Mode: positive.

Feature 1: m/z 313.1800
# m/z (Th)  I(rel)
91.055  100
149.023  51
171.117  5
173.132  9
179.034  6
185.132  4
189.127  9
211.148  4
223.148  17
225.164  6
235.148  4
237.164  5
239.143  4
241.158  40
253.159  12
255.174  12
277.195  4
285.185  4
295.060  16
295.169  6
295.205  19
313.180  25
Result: Ion formula C20H25O3+; adduct and structure open. Confidence 1.00. Eluted at 2064 s.
Peaks:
313.180 C20H25O3+ (precursor)
295.169 C20H23O2+ (loss of H2O)
285.185 C19H25O2+ (loss of CO)
255.174 C18H23O+ (loss of C2H2O2)
253.159 C18H21O+ (loss of C2H4O2)
241.158 C17H21O+ (loss of C3H4O2)
237.164 C18H21+ (loss of C2H4O3)
225.164 C17H21+ (loss of C3H4O3)
223.148 C17H19+ (loss of C3H6O3)
189.127 C13H17O+
173.132 C13H17+
171.117 C13H15+
149.023 C8H5O3+
91.055 C7H7+

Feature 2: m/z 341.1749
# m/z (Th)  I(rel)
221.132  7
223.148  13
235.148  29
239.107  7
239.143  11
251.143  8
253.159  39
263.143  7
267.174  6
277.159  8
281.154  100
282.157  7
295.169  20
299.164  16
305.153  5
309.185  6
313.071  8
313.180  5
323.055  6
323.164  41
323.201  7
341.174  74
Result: Ion formula C21H25O4+; adduct and structure open. Confidence 1.00. Eluted at 2078 s.
Peaks:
341.174 C21H25O4+ (precursor)
323.164 C21H23O3+ (loss of H2O)
313.180 C20H25O3+ (loss of CO)
305.153 C21H21O2+ (loss of 2 H2O)
299.164 C19H23O3+ (loss of C2H2O)
295.169 C20H23O2+ (loss of CH2O2)
281.154 C19H21O2+ (loss of C2H4O2)
277.159 C20H21O+ (loss of CH2O2 + H2O)
267.174 C19H23O+ (loss of C2H2O3)
263.143 C19H19O+ (loss of C2H6O3)
253.159 C18H21O+ (loss of C3H4O3)
251.143 C18H19O+ (loss of C3H6O3)
239.143 C17H19O+
239.107 C16H15O2+
235.148 C18H19+
223.148 C17H19+
221.132 C17H17+

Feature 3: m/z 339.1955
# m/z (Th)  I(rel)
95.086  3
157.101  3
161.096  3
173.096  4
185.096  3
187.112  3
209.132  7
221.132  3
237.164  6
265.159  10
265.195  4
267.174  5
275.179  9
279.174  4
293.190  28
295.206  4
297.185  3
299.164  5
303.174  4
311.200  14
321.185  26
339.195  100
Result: Ion formula C22H27O3+; adduct and structure open. Confidence 0.97. Eluted at 2086 s.
Peaks:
339.195 C22H27O3+ (precursor)
321.185 C22H25O2+ (loss of H2O)
311.200 C21H27O2+ (loss of CO)
303.174 C22H23O+ (loss of 2 H2O)
299.164 C19H23O3+ (loss of C3H4)
297.185 C20H25O2+ (loss of C2H2O)
295.206 C21H27O+ (loss of CO2)
293.190 C21H25O+ (loss of CH2O2)
279.174 C20H23O+ (loss of C2H4O2)
275.179 C21H23+ (loss of CH2O2 + H2O)
267.174 C19H23O+ (loss of C3H4O2)
265.195 C20H25+ (loss of C2H2O3)
265.159 C19H21O+ (loss of C3H6O2)
237.164 C18H21+
221.132 C17H17+
209.132 C16H17+
187.112 C13H15O+
185.096 C13H13O+
173.096 C12H13O+
161.096 C11H13O+
157.101 C12H13+
95.086 C7H11+

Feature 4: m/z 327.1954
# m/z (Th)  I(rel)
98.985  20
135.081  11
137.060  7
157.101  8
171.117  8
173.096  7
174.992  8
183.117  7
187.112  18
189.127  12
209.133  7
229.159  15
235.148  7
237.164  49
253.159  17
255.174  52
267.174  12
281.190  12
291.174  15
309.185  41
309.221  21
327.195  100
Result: Ion formula C21H27O3+; adduct and structure open. Confidence 1.00. Eluted at 2057 s.
Peaks:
327.195 C21H27O3+ (precursor)
309.185 C21H25O2+ (loss of H2O)
291.174 C21H23O+ (loss of 2 H2O)
281.190 C20H25O+ (loss of CH2O2)
267.174 C19H23O+ (loss of C2H4O2)
255.174 C18H23O+ (loss of C3H4O2)
253.159 C18H21O+ (loss of C3H6O2)
237.164 C18H21+ (loss of C3H6O3)
235.148 C18H19+ (loss of C3H8O3)
229.159 C16H21O+ (loss of C5H6O2)
209.133 C16H17+
189.127 C13H17O+
187.112 C13H15O+
183.117 C14H15+
173.096 C12H13O+
171.117 C13H15+
157.101 C12H13+
137.060 C8H9O2+
135.081 C9H11O+

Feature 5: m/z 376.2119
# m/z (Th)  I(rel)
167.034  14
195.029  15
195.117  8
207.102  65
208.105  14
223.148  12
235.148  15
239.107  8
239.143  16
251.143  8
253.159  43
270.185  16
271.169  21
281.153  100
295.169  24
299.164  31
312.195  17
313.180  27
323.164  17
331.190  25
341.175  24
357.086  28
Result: Ion formula C21H30NO5+; adduct and structure open. Confidence 0.99. Eluted at 2079 s.
Peaks:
341.175 C21H25O4+ (loss of H2O + NH3)
331.190 C20H27O4+ (loss of CH3NO)
323.164 C21H23O3+ (loss of 2 H2O + NH3)
313.180 C20H25O3+ (loss of CH5NO2)
312.195 C17H28O5+•
299.164 C19H23O3+ (loss of C2H7NO2)
295.169 C20H23O2+ (loss of CH7NO3)
281.153 C19H21O2+ (loss of C2H9NO3)
271.169 C18H23O2+
270.185 C18H24NO+
253.159 C18H21O+
251.143 C18H19O+
239.143 C17H19O+
235.148 C18H19+
223.148 C17H19+
207.102 C12H15O3+
195.117 C15H15+
195.029 C9H7O5+
167.034 C8H7O4+

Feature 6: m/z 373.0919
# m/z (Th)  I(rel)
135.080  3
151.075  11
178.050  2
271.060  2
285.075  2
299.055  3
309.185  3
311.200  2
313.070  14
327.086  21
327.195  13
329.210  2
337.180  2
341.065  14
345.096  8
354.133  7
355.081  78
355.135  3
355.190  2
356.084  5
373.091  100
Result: Formula C19H16O8 ([M+H]+), rings plus double bonds: 12. No structure assigned. Eluted at 2079 s.
Peaks:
373.091 C19H17O8+ (precursor)
355.081 C19H15O7+ (loss of H2O)
345.096 C18H17O7+ (loss of CO)
341.065 C18H13O7+ (loss of CH4O)
327.086 C18H15O6+ (loss of CH2O2)
313.070 C17H13O6+ (loss of C2H4O2)
151.075 C9H11O2+

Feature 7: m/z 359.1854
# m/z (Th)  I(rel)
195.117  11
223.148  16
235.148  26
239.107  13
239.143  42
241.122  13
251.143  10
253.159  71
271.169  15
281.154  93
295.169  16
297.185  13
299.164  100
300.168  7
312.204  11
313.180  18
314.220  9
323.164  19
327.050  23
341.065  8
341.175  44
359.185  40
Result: Ion formula C21H27O5+; adduct and structure open. Confidence 1.00. Eluted at 2058 s.
Peaks:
359.185 C21H27O5+ (precursor)
341.175 C21H25O4+ (loss of H2O)
323.164 C21H23O3+ (loss of 2 H2O)
313.180 C20H25O3+ (loss of CH2O2)
299.164 C19H23O3+ (loss of C2H4O2)
297.185 C20H25O2+ (loss of CH2O3)
295.169 C20H23O2+ (loss of CH2O2 + H2O)
281.154 C19H21O2+ (loss of C2H6O3)
271.169 C18H23O2+ (loss of C3H4O3)
253.159 C18H21O+
251.143 C18H19O+
241.122 C16H17O2+
239.143 C17H19O+
239.107 C16H15O2+
235.148 C18H19+
223.148 C17H19+
195.117 C15H15+

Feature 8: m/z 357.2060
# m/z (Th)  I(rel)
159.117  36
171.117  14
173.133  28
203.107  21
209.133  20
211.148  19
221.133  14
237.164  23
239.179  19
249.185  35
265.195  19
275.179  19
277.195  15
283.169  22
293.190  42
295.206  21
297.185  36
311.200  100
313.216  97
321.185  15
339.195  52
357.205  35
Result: Ion formula C22H29O4+; adduct and structure open. Confidence 1.00. Eluted at 2059 s.
Peaks:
357.205 C22H29O4+ (precursor)
339.195 C22H27O3+ (loss of H2O)
321.185 C22H25O2+ (loss of 2 H2O)
313.216 C21H29O2+ (loss of CO2)
311.200 C21H27O2+ (loss of CH2O2)
297.185 C20H25O2+ (loss of C2H4O2)
295.206 C21H27O+ (loss of CH2O3)
293.190 C21H25O+ (loss of CH2O2 + H2O)
283.169 C19H23O2+ (loss of C3H6O2)
277.195 C21H25+ (loss of CH4O4)
275.179 C21H23+ (loss of CH6O4)
265.195 C20H25+ (loss of C2H4O4)
249.185 C16H25O2+
239.179 C18H23+
237.164 C18H21+
221.133 C17H17+
211.148 C16H19+
209.133 C16H17+
203.107 C13H15O2+
173.133 C13H17+
171.117 C13H15+
159.117 C12H15+

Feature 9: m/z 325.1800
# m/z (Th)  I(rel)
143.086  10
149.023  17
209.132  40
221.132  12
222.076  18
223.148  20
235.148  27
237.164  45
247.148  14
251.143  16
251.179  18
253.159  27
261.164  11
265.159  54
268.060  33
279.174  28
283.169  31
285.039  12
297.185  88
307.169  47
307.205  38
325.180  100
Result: Ion formula C21H25O3+; adduct and structure open. Confidence 1.00. Eluted at 2063 s.
Peaks:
325.180 C21H25O3+ (precursor)
307.169 C21H23O2+ (loss of H2O)
297.185 C20H25O2+ (loss of CO)
283.169 C19H23O2+ (loss of C2H2O)
279.174 C20H23O+ (loss of CH2O2)
265.159 C19H21O+ (loss of C2H4O2)
261.164 C20H21+ (loss of CH2O2 + H2O)
253.159 C18H21O+ (loss of C3H4O2)
251.179 C19H23+ (loss of C2H2O3)
251.143 C18H19O+ (loss of C3H6O2)
247.148 C19H19+ (loss of C2H6O3)
237.164 C18H21+ (loss of C3H4O3)
235.148 C18H19+ (loss of C3H6O3)
223.148 C17H19+
221.132 C17H17+
209.132 C16H17+
149.023 C8H5O3+
143.086 C11H11+

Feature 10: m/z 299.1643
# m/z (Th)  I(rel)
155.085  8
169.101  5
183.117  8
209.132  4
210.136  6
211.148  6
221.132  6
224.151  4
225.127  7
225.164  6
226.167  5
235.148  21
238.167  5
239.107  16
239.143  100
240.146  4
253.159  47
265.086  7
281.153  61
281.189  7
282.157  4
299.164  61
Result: Ion formula C19H23O3+; adduct and structure open. Confidence 1.00. Eluted at 2067 s.
Peaks:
299.164 C19H23O3+ (precursor)
281.153 C19H21O2+ (loss of H2O)
253.159 C18H21O+ (loss of CH2O2)
239.143 C17H19O+ (loss of C2H4O2)
239.107 C16H15O2+ (loss of C3H8O)
235.148 C18H19+ (loss of CH2O2 + H2O)
225.164 C17H21+ (loss of C2H2O3)
225.127 C16H17O+ (loss of C3H6O2)
221.132 C17H17+ (loss of C2H6O3)
211.148 C16H19+ (loss of C3H4O3)
183.117 C14H15+
169.101 C13H13+
155.085 C12H11+

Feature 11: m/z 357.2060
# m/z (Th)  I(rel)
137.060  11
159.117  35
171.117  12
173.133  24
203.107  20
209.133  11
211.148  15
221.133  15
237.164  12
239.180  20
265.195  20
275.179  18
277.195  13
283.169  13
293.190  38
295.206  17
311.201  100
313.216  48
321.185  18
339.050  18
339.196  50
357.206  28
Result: Ion formula C22H29O4+; adduct and structure open. Confidence 1.00. Eluted at 2091 s.
Peaks:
357.206 C22H29O4+ (precursor)
339.196 C22H27O3+ (loss of H2O)
321.185 C22H25O2+ (loss of 2 H2O)
313.216 C21H29O2+ (loss of CO2)
311.201 C21H27O2+ (loss of CH2O2)
295.206 C21H27O+ (loss of CH2O3)
293.190 C21H25O+ (loss of CH2O2 + H2O)
283.169 C19H23O2+ (loss of C3H6O2)
277.195 C21H25+ (loss of CH4O4)
275.179 C21H23+ (loss of CH6O4)
265.195 C20H25+ (loss of C2H4O4)
239.180 C18H23+
237.164 C18H21+
221.133 C17H17+
211.148 C16H19+
209.133 C16H17+
203.107 C13H15O2+
173.133 C13H17+
171.117 C13H15+
159.117 C12H15+
137.060 C8H9O2+

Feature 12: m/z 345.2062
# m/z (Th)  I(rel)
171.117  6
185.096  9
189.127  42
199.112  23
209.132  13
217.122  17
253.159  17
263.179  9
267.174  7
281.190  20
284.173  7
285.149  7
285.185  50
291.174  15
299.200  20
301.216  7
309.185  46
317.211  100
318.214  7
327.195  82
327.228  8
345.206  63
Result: Likely formula C21H28O4 ([M+H]+, ion C21H29O4+). Confidence 0.73. Eluted at 2066 s.
Peaks:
345.206 C21H29O4+ (precursor)
327.195 C21H27O3+ (loss of H2O)
317.211 C20H29O3+ (loss of CO)
309.185 C21H25O2+ (loss of 2 H2O)
301.216 C20H29O2+ (loss of CO2)
299.200 C20H27O2+ (loss of CH2O2)
291.174 C21H23O+ (loss of 3 H2O)
285.185 C19H25O2+ (loss of C2H4O2)
285.149 C18H21O3+ (loss of C3H8O)
281.190 C20H25O+ (loss of CH2O2 + H2O)
267.174 C19H23O+ (loss of C2H6O3)
263.179 C20H23+ (loss of CH6O4)
253.159 C18H21O+ (loss of C3H8O3)
217.122 C14H17O2+
209.132 C16H17+
199.112 C14H15O+
189.127 C13H17O+
185.096 C13H13O+
171.117 C13H15+

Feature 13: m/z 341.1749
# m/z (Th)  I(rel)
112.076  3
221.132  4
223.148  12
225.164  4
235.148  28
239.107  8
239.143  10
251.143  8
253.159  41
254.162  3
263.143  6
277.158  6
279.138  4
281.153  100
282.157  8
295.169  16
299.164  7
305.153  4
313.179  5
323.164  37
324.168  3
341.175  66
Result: Ion formula C21H25O4+; adduct and structure open. Confidence 1.00. Eluted at 2061 s.
Peaks:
341.175 C21H25O4+ (precursor)
323.164 C21H23O3+ (loss of H2O)
313.179 C20H25O3+ (loss of CO)
305.153 C21H21O2+ (loss of 2 H2O)
299.164 C19H23O3+ (loss of C2H2O)
295.169 C20H23O2+ (loss of CH2O2)
281.153 C19H21O2+ (loss of C2H4O2)
279.138 C19H19O2+ (loss of C2H6O2)
277.158 C20H21O+ (loss of CH2O2 + H2O)
263.143 C19H19O+ (loss of C2H6O3)
253.159 C18H21O+ (loss of C3H4O3)
251.143 C18H19O+ (loss of C3H6O3)
239.143 C17H19O+
239.107 C16H15O2+
235.148 C18H19+
223.148 C17H19+

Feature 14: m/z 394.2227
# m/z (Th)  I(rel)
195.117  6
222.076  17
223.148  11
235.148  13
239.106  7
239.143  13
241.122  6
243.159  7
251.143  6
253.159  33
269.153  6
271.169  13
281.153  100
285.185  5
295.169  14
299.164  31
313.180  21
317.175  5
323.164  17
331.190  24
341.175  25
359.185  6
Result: Likely formula C21H28O6 ([M+NH4]+, ion C21H32NO6+). Confidence 0.99. Eluted at 2067 s.
Peaks:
359.185 C21H27O5+ (loss of H2O + NH3)
341.175 C21H25O4+ (loss of 2 H2O + NH3)
331.190 C20H27O4+ (loss of CH5NO2)
323.164 C21H23O3+ (loss of H9NO3)
317.175 C19H25O4+ (loss of C2H7NO2)
313.180 C20H25O3+ (loss of CH7NO3)
299.164 C19H23O3+ (loss of C2H9NO3)
295.169 C20H23O2+ (loss of CH9NO4)
285.185 C19H25O2+
281.153 C19H21O2+
271.169 C18H23O2+
269.153 C18H21O2+
253.159 C18H21O+
251.143 C18H19O+
243.159 C13H23O4+
235.148 C18H19+
222.076 C11H12NO4+
195.117 C15H15+

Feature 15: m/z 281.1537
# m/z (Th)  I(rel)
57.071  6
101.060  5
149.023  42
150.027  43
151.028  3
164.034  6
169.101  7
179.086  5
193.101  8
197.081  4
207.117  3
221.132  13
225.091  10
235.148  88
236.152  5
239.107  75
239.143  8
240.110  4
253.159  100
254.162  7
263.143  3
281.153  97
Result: Ion formula C19H21O2+; adduct and structure open. Confidence 1.00. Eluted at 2062 s.
Peaks:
281.153 C19H21O2+ (precursor)
253.159 C18H21O+ (loss of CO)
239.143 C17H19O+ (loss of C2H2O)
239.107 C16H15O2+ (loss of C3H6)
235.148 C18H19+ (loss of CH2O2)
225.091 C15H13O2+ (loss of C4H8)
221.132 C17H17+ (loss of C2H4O2)
193.101 C15H13+ (loss of C4H8O2)
179.086 C14H11+
169.101 C13H13+
101.060 C5H9O2+

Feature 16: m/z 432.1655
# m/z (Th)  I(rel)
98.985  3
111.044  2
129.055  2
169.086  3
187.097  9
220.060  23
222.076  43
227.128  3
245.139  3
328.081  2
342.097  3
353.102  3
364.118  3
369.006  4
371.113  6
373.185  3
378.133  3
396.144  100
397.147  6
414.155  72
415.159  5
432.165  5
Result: Likely formula C22H25NO8 ([M+H]+, ion C22H26NO8+). Confidence 0.85. Eluted at 2060 s.
Peaks:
432.165 C22H26NO8+ (precursor)
414.155 C22H24NO7+ (loss of H2O)
396.144 C22H22NO6+ (loss of 2 H2O)
371.113 C20H19O7+ (loss of C2H7NO)
222.076 C11H12NO4+
220.060 C11H10NO4+
187.097 C9H15O4+

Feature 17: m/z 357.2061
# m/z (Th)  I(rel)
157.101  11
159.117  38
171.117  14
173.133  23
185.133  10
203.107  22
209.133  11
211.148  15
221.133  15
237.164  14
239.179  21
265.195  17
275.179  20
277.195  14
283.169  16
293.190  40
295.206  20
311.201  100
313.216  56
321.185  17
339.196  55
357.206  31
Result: Ion formula C22H29O4+; adduct and structure open. Confidence 1.00. Eluted at 2076 s.
Peaks:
357.206 C22H29O4+ (precursor)
339.196 C22H27O3+ (loss of H2O)
321.185 C22H25O2+ (loss of 2 H2O)
313.216 C21H29O2+ (loss of CO2)
311.201 C21H27O2+ (loss of CH2O2)
295.206 C21H27O+ (loss of CH2O3)
293.190 C21H25O+ (loss of CH2O2 + H2O)
283.169 C19H23O2+ (loss of C3H6O2)
277.195 C21H25+ (loss of CH4O4)
275.179 C21H23+ (loss of CH6O4)
265.195 C20H25+ (loss of C2H4O4)
239.179 C18H23+
237.164 C18H21+
221.133 C17H17+
211.148 C16H19+
209.133 C16H17+
203.107 C13H15O2+
185.133 C14H17+
173.133 C13H17+
171.117 C13H15+
159.117 C12H15+
157.101 C12H13+

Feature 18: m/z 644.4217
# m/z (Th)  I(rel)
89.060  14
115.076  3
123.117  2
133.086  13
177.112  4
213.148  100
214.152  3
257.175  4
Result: Likely formula C30H58O13 ([M+NH4]+, ion C30H62NO13+). Confidence 0.96. Eluted at 2084 s.
Peaks:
257.175 C14H25O4+
213.148 C12H21O3+
133.086 C6H13O3+
89.060 C4H9O2+

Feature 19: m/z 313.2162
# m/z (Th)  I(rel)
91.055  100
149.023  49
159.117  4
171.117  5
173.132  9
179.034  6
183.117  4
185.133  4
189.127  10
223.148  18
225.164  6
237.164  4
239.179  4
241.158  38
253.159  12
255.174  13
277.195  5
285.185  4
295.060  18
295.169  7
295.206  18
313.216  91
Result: Ion formula C21H29O2+; adduct and structure open. Confidence 0.95. Eluted at 2065 s.
Peaks:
313.216 C21H29O2+ (precursor)
295.206 C21H27O+ (loss of H2O)
285.185 C19H25O2+ (loss of C2H4)
277.195 C21H25+ (loss of 2 H2O)
255.174 C18H23O+ (loss of C3H6O)
253.159 C18H21O+ (loss of C3H8O)
241.158 C17H21O+ (loss of C4H8O)
237.164 C18H21+ (loss of C3H8O2)
225.164 C17H21+ (loss of C4H8O2)
223.148 C17H19+ (loss of C4H10O2)
189.127 C13H17O+
173.132 C13H17+
171.117 C13H15+
91.055 C7H7+

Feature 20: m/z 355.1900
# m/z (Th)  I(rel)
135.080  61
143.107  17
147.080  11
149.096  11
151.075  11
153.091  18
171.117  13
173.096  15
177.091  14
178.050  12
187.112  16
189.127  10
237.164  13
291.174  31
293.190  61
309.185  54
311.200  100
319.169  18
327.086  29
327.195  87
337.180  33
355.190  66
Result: Ion formula C22H27O4+; adduct and structure open. Confidence 0.99. Eluted at 2083 s.
Peaks:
355.190 C22H27O4+ (precursor)
337.180 C22H25O3+ (loss of H2O)
327.195 C21H27O3+ (loss of CO)
319.169 C22H23O2+ (loss of 2 H2O)
311.200 C21H27O2+ (loss of CO2)
309.185 C21H25O2+ (loss of CH2O2)
293.190 C21H25O+ (loss of CH2O3)
291.174 C21H23O+ (loss of CH2O2 + H2O)
237.164 C18H21+
189.127 C13H17O+
187.112 C13H15O+
177.091 C11H13O2+
173.096 C12H13O+
171.117 C13H15+
153.091 C9H13O2+
151.075 C9H11O2+
149.096 C10H13O+
147.080 C10H11O+
143.107 C8H15O2+
135.080 C9H11O+

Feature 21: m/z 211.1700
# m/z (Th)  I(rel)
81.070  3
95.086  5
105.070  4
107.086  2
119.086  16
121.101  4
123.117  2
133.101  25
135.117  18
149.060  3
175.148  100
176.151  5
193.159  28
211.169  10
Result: Likely formula C13H22O2 ([M+H]+, ion C13H23O2+). Confidence 0.90. Eluted at 2075 s.
Peaks:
211.169 C13H23O2+ (precursor)
193.159 C13H21O+ (loss of H2O)
175.148 C13H19+ (loss of 2 H2O)
135.117 C10H15+ (loss of C3H8O2)
133.101 C10H13+ (loss of C3H10O2)
121.101 C9H13+ (loss of C4H10O2)
95.086 C7H11+

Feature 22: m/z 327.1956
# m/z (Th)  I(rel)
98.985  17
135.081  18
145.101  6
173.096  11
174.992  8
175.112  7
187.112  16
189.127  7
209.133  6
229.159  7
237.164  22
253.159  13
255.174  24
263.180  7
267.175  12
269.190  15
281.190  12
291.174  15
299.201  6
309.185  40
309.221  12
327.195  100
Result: Ion formula C21H27O3+; adduct and structure open. Confidence 1.00. Eluted at 2073 s.
Peaks:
327.195 C21H27O3+ (precursor)
309.185 C21H25O2+ (loss of H2O)
299.201 C20H27O2+ (loss of CO)
291.174 C21H23O+ (loss of 2 H2O)
281.190 C20H25O+ (loss of CH2O2)
269.190 C19H25O+ (loss of C2H2O2)
267.175 C19H23O+ (loss of C2H4O2)
263.180 C20H23+ (loss of CH2O2 + H2O)
255.174 C18H23O+ (loss of C3H4O2)
253.159 C18H21O+ (loss of C3H6O2)
237.164 C18H21+ (loss of C3H6O3)
229.159 C16H21O+ (loss of C5H6O2)
209.133 C16H17+
189.127 C13H17O+
187.112 C13H15O+
175.112 C12H15O+
173.096 C12H13O+
145.101 C11H13+
135.081 C9H11O+

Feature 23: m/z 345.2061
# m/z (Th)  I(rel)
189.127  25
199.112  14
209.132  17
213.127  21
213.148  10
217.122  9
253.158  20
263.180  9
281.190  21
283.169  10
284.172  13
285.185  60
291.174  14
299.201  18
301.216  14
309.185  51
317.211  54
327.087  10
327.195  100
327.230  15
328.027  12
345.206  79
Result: Likely formula C21H28O4 ([M+H]+, ion C21H29O4+). Confidence 0.73. Eluted at 2082 s.
Peaks:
345.206 C21H29O4+ (precursor)
327.195 C21H27O3+ (loss of H2O)
317.211 C20H29O3+ (loss of CO)
309.185 C21H25O2+ (loss of 2 H2O)
301.216 C20H29O2+ (loss of CO2)
299.201 C20H27O2+ (loss of CH2O2)
291.174 C21H23O+ (loss of 3 H2O)
285.185 C19H25O2+ (loss of C2H4O2)
283.169 C19H23O2+ (loss of C2H6O2)
281.190 C20H25O+ (loss of CH2O2 + H2O)
263.180 C20H23+ (loss of CH6O4)
253.158 C18H21O+ (loss of C3H8O3)
217.122 C14H17O2+
213.148 C12H21O3+
213.127 C15H17O+
209.132 C16H17+
199.112 C14H15O+
189.127 C13H17O+

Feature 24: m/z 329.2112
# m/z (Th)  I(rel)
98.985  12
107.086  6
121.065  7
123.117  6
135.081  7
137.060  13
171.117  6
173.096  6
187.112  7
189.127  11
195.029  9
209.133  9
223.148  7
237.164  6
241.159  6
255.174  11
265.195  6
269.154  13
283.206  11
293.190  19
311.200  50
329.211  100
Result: Ion formula C21H29O3+; adduct and structure open. Confidence 1.00. Eluted at 2090 s.
Peaks:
329.211 C21H29O3+ (precursor)
311.200 C21H27O2+ (loss of H2O)
293.190 C21H25O+ (loss of 2 H2O)
283.206 C20H27O+ (loss of CH2O2)
269.154 C18H21O2+ (loss of C3H8O)
265.195 C20H25+ (loss of CH2O2 + H2O)
255.174 C18H23O+ (loss of C3H6O2)
241.159 C17H21O+ (loss of C4H8O2)
237.164 C18H21+ (loss of C3H8O3)
223.148 C17H19+
209.133 C16H17+
189.127 C13H17O+
187.112 C13H15O+
173.096 C12H13O+
171.117 C13H15+
137.060 C8H9O2+
135.081 C9H11O+
123.117 C9H15+
121.065 C8H9O+
107.086 C8H11+

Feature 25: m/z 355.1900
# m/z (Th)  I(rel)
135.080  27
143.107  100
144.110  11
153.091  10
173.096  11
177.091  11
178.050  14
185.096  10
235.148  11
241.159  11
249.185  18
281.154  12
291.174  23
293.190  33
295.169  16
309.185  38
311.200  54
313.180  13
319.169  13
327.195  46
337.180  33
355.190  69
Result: Ion formula C22H27O4+; adduct and structure open. Confidence 0.99. Eluted at 2067 s.
Peaks:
355.190 C22H27O4+ (precursor)
337.180 C22H25O3+ (loss of H2O)
327.195 C21H27O3+ (loss of CO)
319.169 C22H23O2+ (loss of 2 H2O)
313.180 C20H25O3+ (loss of C2H2O)
311.200 C21H27O2+ (loss of CO2)
309.185 C21H25O2+ (loss of CH2O2)
295.169 C20H23O2+ (loss of C2H4O2)
293.190 C21H25O+ (loss of CH2O3)
291.174 C21H23O+ (loss of CH2O2 + H2O)
281.154 C19H21O2+ (loss of C3H6O2)
241.159 C17H21O+
235.148 C18H19+
185.096 C13H13O+
177.091 C11H13O2+
173.096 C12H13O+
153.091 C9H13O2+
143.107 C8H15O2+
135.080 C9H11O+

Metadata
Organism: Aspergillus nidulans
Instrument: Q Exactive
Preparation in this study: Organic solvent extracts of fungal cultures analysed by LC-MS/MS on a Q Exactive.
Extract: organic solvent extract
Genotype: wild type
Strain: FGSC A4
Dataset: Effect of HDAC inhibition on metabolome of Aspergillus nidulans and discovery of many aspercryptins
